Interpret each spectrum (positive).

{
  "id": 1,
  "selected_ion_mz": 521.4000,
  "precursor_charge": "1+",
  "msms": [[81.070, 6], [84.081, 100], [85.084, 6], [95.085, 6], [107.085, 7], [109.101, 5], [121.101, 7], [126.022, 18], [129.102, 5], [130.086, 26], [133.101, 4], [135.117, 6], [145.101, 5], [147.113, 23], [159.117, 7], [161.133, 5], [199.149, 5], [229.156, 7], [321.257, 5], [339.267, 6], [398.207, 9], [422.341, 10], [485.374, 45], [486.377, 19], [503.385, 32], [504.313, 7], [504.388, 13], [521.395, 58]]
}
C30H53N2O5+; most likely C30H52N2O5 as [M+H]+. No structure assigned. Class: Steroids and steroid derivatives. Eluted at 239 s.
Peak assignments: m/z 81.070 C6H9+; m/z 84.081 C5H10N+; m/z 95.085 C7H11+; m/z 107.085 C8H11+; m/z 109.101 C8H13+; m/z 121.101 C9H13+; m/z 129.102 C6H13N2O+; m/z 130.086 C6H12NO2+; m/z 133.101 C10H13+; m/z 135.117 C10H15+; m/z 145.101 C11H13+; m/z 147.113 C6H15N2O2+; m/z 159.117 C12H15+; m/z 161.133 C12H17+; m/z 199.149 C15H19+; m/z 229.156 C11H21N2O3+; m/z 339.267 C19H35N2O3+ (C11H18O2 lost); m/z 422.341 C29H44NO+ (CH9NO4 lost); m/z 485.374 C30H49N2O3+ (2 H2O lost); m/z 503.385 C30H51N2O4+ (H2O lost); m/z 521.395 C30H53N2O5+ precursor

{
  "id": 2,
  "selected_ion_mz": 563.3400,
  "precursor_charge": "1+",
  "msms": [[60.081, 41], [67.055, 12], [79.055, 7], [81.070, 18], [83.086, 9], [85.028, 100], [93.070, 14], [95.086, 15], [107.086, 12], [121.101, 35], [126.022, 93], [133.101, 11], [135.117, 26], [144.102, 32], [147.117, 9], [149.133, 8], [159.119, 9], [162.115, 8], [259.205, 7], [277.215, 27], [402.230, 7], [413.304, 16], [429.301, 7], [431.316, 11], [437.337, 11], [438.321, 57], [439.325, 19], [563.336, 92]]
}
C27H51N2O8S+; most likely C27H50N2O8S as [M+H]+. No structure assigned. Eluted at 242 s.
Peak assignments: m/z 60.081 C3H10N+; m/z 67.055 C5H7+; m/z 79.055 C6H7+; m/z 81.070 C6H9+; m/z 83.086 C6H11+; m/z 85.028 C4H5O2+; m/z 93.070 C7H9+; m/z 95.086 C7H11+; m/z 107.086 C8H11+; m/z 121.101 C9H13+; m/z 126.022 C2H8NO3S+; m/z 133.101 C10H13+; m/z 135.117 C10H15+; m/z 144.102 C7H14NO2+; m/z 147.117 C11H15+; m/z 149.133 C11H17+; m/z 159.119 C9H19S+; m/z 259.205 C18H27O+; m/z 277.215 C18H29O2+; m/z 402.230 C20H36NO5S+ (C7H15NO3 lost); m/z 413.304 C22H41N2O5+ (C5H10O3S lost); m/z 429.301 C24H45O4S+ (C3H6N2O4 lost); m/z 431.316 C24H47O4S+ (C3H4N2O4 lost); m/z 437.337 C25H45N2O4+ (C2H6O4S lost); m/z 563.336 C27H51N2O8S+ precursor
Candidates for C27H50N2O8S [M+H]+, with the chance of each: C[N+](C)(C)CC(CC(=O)[O-])OC(=O)CCCCCCCC=CCCCCCCCC(=O)NCCS(=O)(=O)O (in silico), p=19%; none of these, p=81%

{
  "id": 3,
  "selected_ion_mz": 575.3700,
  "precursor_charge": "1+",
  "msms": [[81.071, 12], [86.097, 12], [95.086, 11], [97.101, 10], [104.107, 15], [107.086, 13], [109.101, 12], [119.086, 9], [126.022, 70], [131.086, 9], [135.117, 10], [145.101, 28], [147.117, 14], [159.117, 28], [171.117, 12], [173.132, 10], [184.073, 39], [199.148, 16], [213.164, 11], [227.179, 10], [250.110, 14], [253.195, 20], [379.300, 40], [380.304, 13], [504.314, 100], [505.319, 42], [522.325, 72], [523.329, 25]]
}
Ion C29H55N2O7S+; neutral C29H51NO7S, RDBE 5; structure open. Eluted at 252 s.
Peak assignments: m/z 81.071 C6H9+; m/z 86.097 C5H12N+; m/z 95.086 C7H11+; m/z 97.101 C7H13+; m/z 104.107 C5H14NO+; m/z 107.086 C8H11+; m/z 109.101 C8H13+; m/z 119.086 C9H11+; m/z 126.022 C2H8NO3S+; m/z 131.086 C10H11+; m/z 135.117 C10H15+; m/z 145.101 C11H13+; m/z 147.117 C11H15+; m/z 159.117 C12H15+; m/z 171.117 C13H15+; m/z 173.132 C13H17+; m/z 199.148 C15H19+; m/z 213.164 C16H21+; m/z 227.179 C17H23+; m/z 250.110 C10H20NO4S+; m/z 253.195 C19H25+; m/z 504.314 C29H46NO4S+ (H9NO3 lost); m/z 522.325 C29H48NO5S+ (2 H2O + NH3 lost)

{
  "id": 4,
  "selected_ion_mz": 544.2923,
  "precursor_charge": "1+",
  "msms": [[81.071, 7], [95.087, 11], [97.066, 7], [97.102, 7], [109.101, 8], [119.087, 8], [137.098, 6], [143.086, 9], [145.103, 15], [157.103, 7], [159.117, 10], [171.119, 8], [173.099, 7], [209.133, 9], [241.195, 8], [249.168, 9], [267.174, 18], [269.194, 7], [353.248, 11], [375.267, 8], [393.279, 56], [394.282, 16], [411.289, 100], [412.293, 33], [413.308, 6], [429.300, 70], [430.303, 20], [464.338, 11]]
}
C27H46NO8S+; most likely C27H42O8S as [M+NH4]+. No structure assigned. Eluted at 254 s.
Peak assignments: m/z 81.071 C6H9+; m/z 95.087 C7H11+; m/z 97.066 C6H9O+; m/z 97.102 C7H13+; m/z 109.101 C8H13+; m/z 143.086 C11H11+; m/z 145.103 C8H17S+; m/z 157.103 C9H17S+; m/z 159.117 C12H15+; m/z 171.119 C10H19S+; m/z 173.099 C9H17OS+; m/z 209.133 C16H17+; m/z 241.195 C18H25+; m/z 249.168 C16H25S+; m/z 267.174 C19H23O+; m/z 269.194 C16H29OS+; m/z 411.289 C24H43O3S+ (C3H3NO5 lost); m/z 413.308 C24H45O3S+ (C3HNO5 lost); m/z 429.300 C24H45O4S+ (C3HNO4 lost); m/z 464.338 C27H46NO5+ (SO3 lost)

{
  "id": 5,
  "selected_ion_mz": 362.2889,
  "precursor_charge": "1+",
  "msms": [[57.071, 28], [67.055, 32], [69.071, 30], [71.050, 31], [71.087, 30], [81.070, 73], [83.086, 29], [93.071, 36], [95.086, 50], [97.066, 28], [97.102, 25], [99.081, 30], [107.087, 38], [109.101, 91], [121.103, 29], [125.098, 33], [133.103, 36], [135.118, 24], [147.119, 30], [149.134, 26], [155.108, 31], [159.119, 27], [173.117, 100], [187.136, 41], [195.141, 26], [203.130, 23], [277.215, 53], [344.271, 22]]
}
Composition C19H40NO5+; not identified further. Class: Fatty Acyls. Eluted at 272 s.
Peak assignments: m/z 57.071 C4H9+; m/z 67.055 C5H7+; m/z 69.071 C5H9+; m/z 71.050 C4H7O+; m/z 71.087 C5H11+; m/z 81.070 C6H9+; m/z 83.086 C6H11+; m/z 93.071 C7H9+; m/z 95.086 C7H11+; m/z 97.066 C6H9O+; m/z 97.102 C7H13+; m/z 99.081 C6H11O+; m/z 107.087 C8H11+; m/z 109.101 C8H13+; m/z 173.117 C9H17O3+ (C10H23NO2 lost); m/z 277.215 C18H29O2+ (CH11NO3 lost)

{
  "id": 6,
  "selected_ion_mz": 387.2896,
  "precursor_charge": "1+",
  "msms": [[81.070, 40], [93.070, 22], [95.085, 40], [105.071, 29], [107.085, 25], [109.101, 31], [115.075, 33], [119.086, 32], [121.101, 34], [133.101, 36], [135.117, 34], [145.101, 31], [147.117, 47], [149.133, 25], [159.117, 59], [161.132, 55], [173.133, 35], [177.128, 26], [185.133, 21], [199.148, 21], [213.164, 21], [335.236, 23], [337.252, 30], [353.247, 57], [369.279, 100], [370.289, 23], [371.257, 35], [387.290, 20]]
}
Composition C25H39O3+; not identified further. Eluted at 286 s.
Peak assignments: m/z 81.070 C6H9+; m/z 93.070 C7H9+; m/z 95.085 C7H11+; m/z 105.071 C8H9+; m/z 107.085 C8H11+; m/z 109.101 C8H13+; m/z 115.075 C6H11O2+; m/z 119.086 C9H11+; m/z 121.101 C9H13+; m/z 133.101 C10H13+; m/z 135.117 C10H15+; m/z 145.101 C11H13+; m/z 147.117 C11H15+; m/z 149.133 C11H17+; m/z 159.117 C12H15+; m/z 161.132 C12H17+; m/z 173.133 C13H17+; m/z 177.128 C12H17O+; m/z 185.133 C14H17+; m/z 199.148 C15H19+ (C10H20O3 lost); m/z 213.164 C16H21+ (C9H18O3 lost); m/z 335.236 C24H31O+ (CH8O2 lost); m/z 337.252 C24H33O+ (CH6O2 lost); m/z 353.247 C24H33O2+ (CH6O lost); m/z 369.279 C25H37O2+ (H2O lost); m/z 371.257 C24H35O3+ (CH4 lost); m/z 387.290 C25H39O3+ precursor

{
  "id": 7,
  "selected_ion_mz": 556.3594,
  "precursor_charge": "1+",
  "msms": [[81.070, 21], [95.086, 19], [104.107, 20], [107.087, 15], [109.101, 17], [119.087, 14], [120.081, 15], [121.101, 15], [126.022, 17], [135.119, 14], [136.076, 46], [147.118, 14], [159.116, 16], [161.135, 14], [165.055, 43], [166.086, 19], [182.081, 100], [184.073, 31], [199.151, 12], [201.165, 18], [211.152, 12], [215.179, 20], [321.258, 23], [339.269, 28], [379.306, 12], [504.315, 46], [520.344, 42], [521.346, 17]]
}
Formula C33H49NO6, ion [M+H]+. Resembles Tyr-CDCA (CC(CCC(=O)NC(Cc1ccc(O)cc1)C(=O)O)C1CCC2C3C(O)CC4CC(O)CCC4(C)C3CCC12C) but not peak for peak; possibly an isomer. Alternative with the same formula: Tyr-HDCA (CC(CCC(=O)NC(Cc1ccc(O)cc1)C(=O)O)C1CCC2C3CC(O)C4CC(O)CCC4(C)C3CCC12C). Eluted at 287 s.
Peak assignments: m/z 81.070 C6H9+; m/z 95.086 C7H11+; m/z 107.087 C8H11+; m/z 109.101 C8H13+; m/z 119.087 C9H11+; m/z 121.101 C9H13+; m/z 136.076 C8H10NO+; m/z 159.116 C12H15+; m/z 165.055 C9H9O3+; m/z 166.086 C9H12NO2+; m/z 182.081 C9H12NO3+; m/z 201.165 C15H21+; m/z 215.179 C16H23+; m/z 321.258 C24H33+; m/z 339.269 C24H35O+; m/z 520.344 C33H46NO4+ (2 H2O lost)

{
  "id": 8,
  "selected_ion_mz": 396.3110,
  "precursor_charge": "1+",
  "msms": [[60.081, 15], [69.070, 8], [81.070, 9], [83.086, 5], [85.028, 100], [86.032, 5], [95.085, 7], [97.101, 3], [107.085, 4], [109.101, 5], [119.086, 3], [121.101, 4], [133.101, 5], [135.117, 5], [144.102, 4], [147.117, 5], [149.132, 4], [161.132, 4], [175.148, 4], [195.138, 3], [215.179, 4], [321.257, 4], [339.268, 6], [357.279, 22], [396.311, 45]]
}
Composition C23H42NO4+; not identified further. Eluted at 299 s.
Peak assignments: m/z 60.081 C3H10N+; m/z 69.070 C5H9+; m/z 81.070 C6H9+; m/z 83.086 C6H11+; m/z 85.028 C4H5O2+; m/z 95.085 C7H11+; m/z 107.085 C8H11+; m/z 109.101 C8H13+; m/z 121.101 C9H13+; m/z 133.101 C10H13+; m/z 135.117 C10H15+; m/z 147.117 C11H15+; m/z 161.132 C12H17+; m/z 215.179 C16H23+ (C7H19NO4 lost); m/z 396.311 C23H42NO4+ precursor

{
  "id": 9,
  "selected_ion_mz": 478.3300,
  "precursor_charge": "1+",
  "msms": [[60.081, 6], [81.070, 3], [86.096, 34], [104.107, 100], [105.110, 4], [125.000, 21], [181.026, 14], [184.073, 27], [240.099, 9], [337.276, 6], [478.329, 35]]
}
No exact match. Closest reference: LPC O-16:1 ([M+H]+ 480.3449), shifted by -2.0157 (-H2). Ion C24H49NO6P+, neutral C24H48NO6P. Reads as two fewer hydrogens (one more ring or double bond). The formula is firmer than the structure. Eluted at 306 s.
Peak assignments: m/z 60.081 C3H10N+; m/z 86.096 C5H12N+; m/z 104.107 C5H14NO+; m/z 125.000 C2H6O4P+; m/z 181.026 C5H10O5P+; m/z 184.073 C5H15NO4P+; m/z 240.099 C8H19NO5P+; m/z 337.276 C21H37O3+ (C3H12NO3P lost); m/z 478.329 C24H49NO6P+ precursor

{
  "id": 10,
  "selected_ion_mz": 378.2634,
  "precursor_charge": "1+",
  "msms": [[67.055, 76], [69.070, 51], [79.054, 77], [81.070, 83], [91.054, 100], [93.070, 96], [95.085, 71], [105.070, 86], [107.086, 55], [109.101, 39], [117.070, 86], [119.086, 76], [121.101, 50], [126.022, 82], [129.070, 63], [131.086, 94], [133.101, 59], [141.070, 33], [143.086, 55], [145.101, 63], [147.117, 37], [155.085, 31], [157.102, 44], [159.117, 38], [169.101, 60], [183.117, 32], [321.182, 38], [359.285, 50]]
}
C22H36NO4+; most likely C22H32O4 as [M+NH4]+. No structure assigned. Eluted at 306 s.
Peak assignments: m/z 67.055 C5H7+; m/z 69.070 C5H9+; m/z 79.054 C6H7+; m/z 81.070 C6H9+; m/z 91.054 C7H7+; m/z 93.070 C7H9+; m/z 95.085 C7H11+; m/z 105.070 C8H9+; m/z 107.086 C8H11+; m/z 109.101 C8H13+; m/z 117.070 C9H9+; m/z 119.086 C9H11+; m/z 121.101 C9H13+; m/z 129.070 C10H9+; m/z 131.086 C10H11+; m/z 133.101 C10H13+; m/z 141.070 C11H9+; m/z 143.086 C11H11+; m/z 145.101 C11H13+; m/z 147.117 C11H15+; m/z 155.085 C12H11+; m/z 157.102 C12H13+; m/z 159.117 C12H15+; m/z 169.101 C13H13+; m/z 183.117 C14H15+ (C8H21NO4 lost)
Candidates for C22H32O4 [M+NH4]+, with the chance of each: Iloprost, CC#CCC(C)C(O)C=CC1C(O)CC2CC(=CCCCC(=O)O)CC21, p=47%; none of these, p=53%

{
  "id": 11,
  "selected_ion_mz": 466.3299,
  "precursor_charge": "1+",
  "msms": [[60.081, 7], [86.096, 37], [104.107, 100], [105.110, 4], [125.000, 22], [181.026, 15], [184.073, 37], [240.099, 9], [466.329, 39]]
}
[M+H]+ of LPC O-15:1, C23H48NO6P. Eluted at 309 s.
Peak assignments: m/z 60.081 C3H10N+; m/z 86.096 C5H12N+; m/z 104.107 C5H14NO+; m/z 125.000 C2H6O4P+; m/z 181.026 C5H10O5P+; m/z 184.073 C5H15NO4P+; m/z 240.099 C8H19NO5P+; m/z 466.329 C23H49NO6P+ precursor

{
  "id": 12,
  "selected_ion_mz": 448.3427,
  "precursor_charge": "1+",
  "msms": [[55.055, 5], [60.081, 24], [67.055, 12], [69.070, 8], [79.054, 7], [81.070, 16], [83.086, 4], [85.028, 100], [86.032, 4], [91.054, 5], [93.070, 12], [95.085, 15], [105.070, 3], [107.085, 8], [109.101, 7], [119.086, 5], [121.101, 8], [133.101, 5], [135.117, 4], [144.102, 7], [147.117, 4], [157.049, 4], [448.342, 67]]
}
[M+H]+ of CAR 20:4, C27H45NO4; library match, given at the level the spectrum supports. Double-bond position and branching are not determined. Eluted at 311 s.
Peak assignments: m/z 55.055 C4H7+; m/z 60.081 C3H10N+; m/z 67.055 C5H7+; m/z 69.070 C5H9+; m/z 79.054 C6H7+; m/z 81.070 C6H9+; m/z 83.086 C6H11+; m/z 85.028 C4H5O2+; m/z 91.054 C7H7+; m/z 93.070 C7H9+; m/z 95.085 C7H11+; m/z 105.070 C8H9+; m/z 107.085 C8H11+; m/z 109.101 C8H13+; m/z 119.086 C9H11+; m/z 121.101 C9H13+; m/z 133.101 C10H13+; m/z 135.117 C10H15+; m/z 144.102 C7H14NO2+; m/z 147.117 C11H15+; m/z 157.049 C7H9O4+; m/z 448.342 C27H46NO4+ precursor

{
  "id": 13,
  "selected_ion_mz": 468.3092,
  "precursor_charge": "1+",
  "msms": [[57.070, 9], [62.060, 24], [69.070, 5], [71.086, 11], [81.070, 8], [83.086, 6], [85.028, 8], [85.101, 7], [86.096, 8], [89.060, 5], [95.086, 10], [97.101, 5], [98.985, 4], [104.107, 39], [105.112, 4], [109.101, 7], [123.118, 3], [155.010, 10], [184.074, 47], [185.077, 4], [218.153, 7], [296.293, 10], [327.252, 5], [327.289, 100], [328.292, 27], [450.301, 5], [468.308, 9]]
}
Composition C22H47NO7P+; not identified further. Eluted at 316 s.
Peak assignments: m/z 57.070 C4H9+; m/z 62.060 C2H8NO+; m/z 69.070 C5H9+; m/z 71.086 C5H11+; m/z 81.070 C6H9+; m/z 83.086 C6H11+; m/z 85.028 C4H5O2+; m/z 85.101 C6H13+; m/z 86.096 C5H12N+; m/z 89.060 C4H9O2+; m/z 95.086 C7H11+; m/z 97.101 C7H13+; m/z 104.107 C5H14NO+; m/z 109.101 C8H13+; m/z 155.010 C3H8O5P+; m/z 184.074 C5H15NO4P+; m/z 218.153 C14H20NO+; m/z 296.293 C19H38NO+ (C3H9O6P lost); m/z 327.252 C19H35O4+ (C3H12NO3P lost); m/z 327.289 C20H39O3+ (C2H8NO4P lost); m/z 450.301 C22H45NO6P+ (H2O lost); m/z 468.308 C22H47NO7P+ precursor

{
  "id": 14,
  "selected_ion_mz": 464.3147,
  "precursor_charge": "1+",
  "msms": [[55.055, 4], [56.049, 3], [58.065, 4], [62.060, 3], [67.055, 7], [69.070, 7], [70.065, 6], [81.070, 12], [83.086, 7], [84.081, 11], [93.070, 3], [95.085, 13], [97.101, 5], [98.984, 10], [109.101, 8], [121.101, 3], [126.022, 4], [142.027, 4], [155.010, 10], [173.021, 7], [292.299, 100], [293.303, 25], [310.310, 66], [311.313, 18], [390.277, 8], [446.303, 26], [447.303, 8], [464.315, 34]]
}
C23H47NO6P+; most likely C23H46NO6P as [M+H]+. No structure assigned. Eluted at 318 s.
Peak assignments: m/z 67.055 C5H7+; m/z 69.070 C5H9+; m/z 70.065 C4H8N+; m/z 81.070 C6H9+; m/z 83.086 C6H11+; m/z 84.081 C5H10N+; m/z 95.085 C7H11+; m/z 97.101 C7H13+; m/z 98.984 H4O4P+; m/z 109.101 C8H13+; m/z 142.027 C2H9NO4P+; m/z 155.010 C3H8O5P+; m/z 173.021 C3H10O6P+; m/z 292.299 C20H38N+ (C3H9O6P lost); m/z 310.310 C20H40NO+ (C3H7O5P lost); m/z 390.277 C20H41NO4P+ (C3H6O2 lost); m/z 446.303 C23H45NO5P+ (H2O lost); m/z 464.315 C23H47NO6P+ precursor
Candidates for C23H46NO6P [M+H]+, with the chance of each: CCCCCC=CCC=CCCCCCCCCNCCOP(=O)(O)OCC(O)CO (in silico), p=13%; none of these, p=87%

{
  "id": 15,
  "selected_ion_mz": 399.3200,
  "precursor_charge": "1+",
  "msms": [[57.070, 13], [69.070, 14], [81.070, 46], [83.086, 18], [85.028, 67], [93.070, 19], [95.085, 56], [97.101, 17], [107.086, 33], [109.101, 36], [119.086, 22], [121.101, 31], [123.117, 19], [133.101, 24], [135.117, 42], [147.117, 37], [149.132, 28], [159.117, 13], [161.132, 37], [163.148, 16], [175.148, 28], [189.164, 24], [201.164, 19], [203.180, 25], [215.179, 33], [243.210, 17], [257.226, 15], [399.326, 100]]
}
Level 4: C22H42N2O4 | [M+H]+. Eluted at 322 s.
Peak assignments: m/z 57.070 C4H9+; m/z 69.070 C5H9+; m/z 81.070 C6H9+; m/z 83.086 C6H11+; m/z 85.028 C4H5O2+; m/z 93.070 C7H9+; m/z 95.085 C7H11+; m/z 97.101 C7H13+; m/z 107.086 C8H11+; m/z 109.101 C8H13+; m/z 119.086 C9H11+; m/z 121.101 C9H13+; m/z 123.117 C9H15+; m/z 133.101 C10H13+; m/z 135.117 C10H15+; m/z 147.117 C11H15+; m/z 149.132 C11H17+; m/z 159.117 C12H15+; m/z 161.132 C12H17+; m/z 163.148 C12H19+; m/z 175.148 C13H19+; m/z 189.164 C14H21+; m/z 201.164 C15H21+ (C7H22N2O4 lost); m/z 203.180 C15H23+ (C7H20N2O4 lost); m/z 215.179 C16H23+ (C6H20N2O4 lost); m/z 257.226 C19H29+ (C3H14N2O4 lost); m/z 399.326 C22H43N2O4+ precursor

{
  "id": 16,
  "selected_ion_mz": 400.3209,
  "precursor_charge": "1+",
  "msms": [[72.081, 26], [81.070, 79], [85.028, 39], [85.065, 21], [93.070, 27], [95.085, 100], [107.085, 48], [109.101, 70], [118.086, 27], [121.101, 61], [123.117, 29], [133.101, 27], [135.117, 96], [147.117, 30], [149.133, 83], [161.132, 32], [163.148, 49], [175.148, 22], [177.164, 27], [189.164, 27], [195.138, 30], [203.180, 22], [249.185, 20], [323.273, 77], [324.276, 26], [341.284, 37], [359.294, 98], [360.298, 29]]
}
Composition C26H42NO2+; not identified further. Eluted at 325 s.
Peak assignments: m/z 72.081 C4H10N+; m/z 81.070 C6H9+; m/z 85.028 C4H5O2+; m/z 85.065 C5H9O+; m/z 93.070 C7H9+; m/z 95.085 C7H11+; m/z 107.085 C8H11+; m/z 109.101 C8H13+; m/z 118.086 C5H12NO2+; m/z 121.101 C9H13+; m/z 123.117 C9H15+; m/z 133.101 C10H13+; m/z 135.117 C10H15+; m/z 147.117 C11H15+; m/z 149.133 C11H17+; m/z 161.132 C12H17+; m/z 163.148 C12H19+; m/z 175.148 C13H19+; m/z 177.164 C13H21+; m/z 189.164 C14H21+; m/z 195.138 C12H19O2+; m/z 203.180 C15H23+ (C11H19NO2 lost); m/z 249.185 C16H25O2+ (C10H17N lost); m/z 323.273 C24H35+ (C2H7NO2 lost); m/z 341.284 C24H37O+ (C2H5NO lost); m/z 359.294 C24H39O2+ (C2H3N lost)

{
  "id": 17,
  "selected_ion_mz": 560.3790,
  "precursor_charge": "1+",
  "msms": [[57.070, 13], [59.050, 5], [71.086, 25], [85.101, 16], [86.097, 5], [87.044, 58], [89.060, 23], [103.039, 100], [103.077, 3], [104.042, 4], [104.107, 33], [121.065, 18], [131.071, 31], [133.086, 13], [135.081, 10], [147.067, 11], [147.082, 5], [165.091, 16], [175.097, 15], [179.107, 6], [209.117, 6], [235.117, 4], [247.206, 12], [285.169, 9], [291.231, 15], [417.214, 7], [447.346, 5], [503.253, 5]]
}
Composition C29H54NO9+; not identified further. Eluted at 327 s.
Peak assignments: m/z 57.070 C4H9+; m/z 59.050 C3H7O+; m/z 71.086 C5H11+; m/z 85.101 C6H13+; m/z 87.044 C4H7O2+; m/z 89.060 C4H9O2+; m/z 103.039 C4H7O3+; m/z 121.065 C8H9O+; m/z 131.071 C6H11O3+; m/z 133.086 C6H13O3+; m/z 135.081 C9H11O+; m/z 165.091 C10H13O2+; m/z 175.097 C8H15O4+; m/z 179.107 C11H15O2+; m/z 209.117 C12H17O3+; m/z 235.117 C10H19O6+; m/z 247.206 C17H27O+; m/z 285.169 C15H25O5+; m/z 291.231 C19H31O2+; m/z 417.214 C20H33O9+ (C9H21N lost); m/z 447.346 C28H47O4+ (CH7NO5 lost)

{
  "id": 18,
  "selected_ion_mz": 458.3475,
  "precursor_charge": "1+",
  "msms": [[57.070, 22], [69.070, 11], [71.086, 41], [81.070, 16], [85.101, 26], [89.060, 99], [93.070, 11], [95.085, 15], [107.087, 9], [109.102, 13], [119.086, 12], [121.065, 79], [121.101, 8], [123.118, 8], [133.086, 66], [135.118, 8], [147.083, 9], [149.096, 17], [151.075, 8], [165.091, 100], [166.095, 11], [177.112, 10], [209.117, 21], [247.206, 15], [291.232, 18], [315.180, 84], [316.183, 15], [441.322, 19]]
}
Composition C25H48NO6+; not identified further. Eluted at 328 s.
Peak assignments: m/z 57.070 C4H9+; m/z 69.070 C5H9+; m/z 71.086 C5H11+; m/z 81.070 C6H9+; m/z 85.101 C6H13+; m/z 93.070 C7H9+; m/z 95.085 C7H11+; m/z 107.087 C8H11+; m/z 109.102 C8H13+; m/z 119.086 C9H11+; m/z 121.065 C8H9O+; m/z 121.101 C9H13+; m/z 149.096 C10H13O+; m/z 151.075 C9H11O2+; m/z 165.091 C10H13O2+; m/z 209.117 C12H17O3+; m/z 247.206 C17H27O+; m/z 315.180 C16H27O6+ (C9H21N lost); m/z 441.322 C25H45O6+ (NH3 lost)

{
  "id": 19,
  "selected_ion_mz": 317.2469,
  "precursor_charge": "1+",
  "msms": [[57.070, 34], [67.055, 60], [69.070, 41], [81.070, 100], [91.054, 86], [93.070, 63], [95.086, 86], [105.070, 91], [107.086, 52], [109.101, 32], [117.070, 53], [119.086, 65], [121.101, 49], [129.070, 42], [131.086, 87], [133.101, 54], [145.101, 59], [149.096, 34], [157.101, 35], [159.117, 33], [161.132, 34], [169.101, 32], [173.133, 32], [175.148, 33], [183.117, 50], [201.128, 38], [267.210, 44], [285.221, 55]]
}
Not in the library, but it fragments like 6-pentadeca-1,3,6,9-tetraenyloxan-2-one (CCCCCC=CCC=CCC=CC=CC1CCCC(=O)O1) offset by +14.0157 = +CH2. So [M+H]+ of C21H32O2. Most simply one more CH2 (methylated form or homolog), position undetermined. The link is tentative. Eluted at 335 s.
Peak assignments: m/z 57.070 C4H9+; m/z 67.055 C5H7+; m/z 69.070 C5H9+; m/z 81.070 C6H9+; m/z 91.054 C7H7+; m/z 93.070 C7H9+; m/z 95.086 C7H11+; m/z 105.070 C8H9+; m/z 107.086 C8H11+; m/z 109.101 C8H13+; m/z 117.070 C9H9+; m/z 119.086 C9H11+ (C12H22O2 lost); m/z 121.101 C9H13+ (C12H20O2 lost); m/z 129.070 C10H9+ (C11H24O2 lost); m/z 131.086 C10H11+ (C11H22O2 lost); m/z 133.101 C10H13+ (C11H20O2 lost); m/z 145.101 C11H13+ (C10H20O2 lost); m/z 149.096 C10H13O+ (C11H20O lost); m/z 157.101 C12H13+ (C9H20O2 lost); m/z 159.117 C12H15+ (C9H18O2 lost); m/z 161.132 C12H17+ (C9H16O2 lost); m/z 169.101 C13H13+ (C8H20O2 lost); m/z 173.133 C13H17+ (C8H16O2 lost); m/z 175.148 C13H19+ (C8H14O2 lost); m/z 201.128 C14H17O+ (C7H16O lost); m/z 267.210 C20H27+ (CH6O2 lost); m/z 285.221 C20H29O+ (CH4O lost)

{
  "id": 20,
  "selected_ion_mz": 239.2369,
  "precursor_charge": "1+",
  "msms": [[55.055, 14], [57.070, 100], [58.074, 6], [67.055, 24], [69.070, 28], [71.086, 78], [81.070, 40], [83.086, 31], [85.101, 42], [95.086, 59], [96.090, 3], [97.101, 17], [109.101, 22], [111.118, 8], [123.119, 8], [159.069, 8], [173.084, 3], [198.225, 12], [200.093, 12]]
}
Composition C16H31O+; not identified further. Eluted at 351 s.
Peak assignments: m/z 55.055 C4H7+ (C12H24O lost); m/z 57.070 C4H9+ (C12H22O lost); m/z 67.055 C5H7+ (C11H24O lost); m/z 69.070 C5H9+ (C11H22O lost); m/z 71.086 C5H11+ (C11H20O lost); m/z 81.070 C6H9+ (C10H22O lost); m/z 83.086 C6H11+ (C10H20O lost); m/z 85.101 C6H13+ (C10H18O lost); m/z 95.086 C7H11+ (C9H20O lost); m/z 97.101 C7H13+ (C9H18O lost); m/z 109.101 C8H13+ (C8H18O lost); m/z 111.118 C8H15+ (C8H16O lost)

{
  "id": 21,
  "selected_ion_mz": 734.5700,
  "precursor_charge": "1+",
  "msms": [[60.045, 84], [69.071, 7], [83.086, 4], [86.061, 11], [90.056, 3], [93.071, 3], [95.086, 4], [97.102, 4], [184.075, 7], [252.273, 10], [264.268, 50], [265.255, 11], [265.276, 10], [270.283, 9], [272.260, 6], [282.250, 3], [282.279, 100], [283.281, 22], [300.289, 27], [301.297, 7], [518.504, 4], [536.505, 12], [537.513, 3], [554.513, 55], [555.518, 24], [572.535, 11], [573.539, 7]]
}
C40H80NO10+; most likely C40H79NO10 as [M+H]+. No structure assigned. Eluted at 382 s.
Peak assignments: m/z 60.045 C2H6NO+; m/z 69.071 C5H9+; m/z 86.061 C4H8NO+; m/z 97.102 C7H13+; m/z 184.075 C12H10NO+; m/z 264.268 C18H34N+; m/z 265.255 C18H33O+; m/z 272.260 C16H34NO2+; m/z 282.279 C18H36NO+; m/z 300.289 C18H38NO2+; m/z 536.505 C34H66NO3+ (C6H14O7 lost); m/z 554.513 C34H68NO4+ (C6H12O6 lost)

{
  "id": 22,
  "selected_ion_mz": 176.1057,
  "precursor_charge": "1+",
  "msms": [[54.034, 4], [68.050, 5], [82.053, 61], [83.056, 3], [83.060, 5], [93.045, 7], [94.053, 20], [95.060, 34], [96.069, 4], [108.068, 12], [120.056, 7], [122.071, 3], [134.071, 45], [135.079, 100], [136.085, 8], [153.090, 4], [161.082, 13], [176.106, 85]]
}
Composition C9H15NNaO+; not identified further. This ion alone may not settle the call. Eluted at 399 s.
Peak assignments: m/z 54.034 C3H4N+ (C6H11NaO lost); m/z 68.050 C4H6N+ (C5H9NaO lost); m/z 176.106 C9H15NNaO+ precursor

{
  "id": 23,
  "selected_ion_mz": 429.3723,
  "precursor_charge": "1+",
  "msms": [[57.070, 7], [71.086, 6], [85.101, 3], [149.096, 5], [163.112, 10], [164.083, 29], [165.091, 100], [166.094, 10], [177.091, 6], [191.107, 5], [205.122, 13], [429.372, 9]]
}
Composition C29H49O2+; not identified further. Class: Prenol lipids. Eluted at 418 s.
Peak assignments: m/z 57.070 C4H9+; m/z 71.086 C5H11+; m/z 149.096 C10H13O+; m/z 163.112 C11H15O+; m/z 165.091 C10H13O2+; m/z 177.091 C11H13O2+; m/z 191.107 C12H15O2+; m/z 205.122 C13H17O2+; m/z 429.372 C29H49O2+ precursor
Candidates for C29H48O2 [M+H]+, with the chance of each: Cc1c(C)c2c(c(C)c1O)CCC(C)(C=CCC(C)CCCC(C)CCCC(C)C)O2, p=26%; none of these, p=74%

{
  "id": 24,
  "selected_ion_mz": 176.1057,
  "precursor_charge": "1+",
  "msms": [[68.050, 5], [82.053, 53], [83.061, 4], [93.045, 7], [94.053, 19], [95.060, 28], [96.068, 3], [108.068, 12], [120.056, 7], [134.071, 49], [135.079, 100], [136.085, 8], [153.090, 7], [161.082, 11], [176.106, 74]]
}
Composition C9H15NNaO+; not identified further. This ion alone may not settle the call. Eluted at 420 s.
Peak assignments: m/z 68.050 C4H6N+ (C5H9NaO lost); m/z 176.106 C9H15NNaO+ precursor

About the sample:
Sample origin: Mus musculus
Acquired on: Q Exactive
Medium: high-fat diet
Health: obstructive sleep apnea model
Material: feces
Time: age 11.5 weeks
Genotype: Ldlr knockout
Treatment: intermittent hypoxia and hypercapnia
Method: RPLC positive mode Q Exactive
Data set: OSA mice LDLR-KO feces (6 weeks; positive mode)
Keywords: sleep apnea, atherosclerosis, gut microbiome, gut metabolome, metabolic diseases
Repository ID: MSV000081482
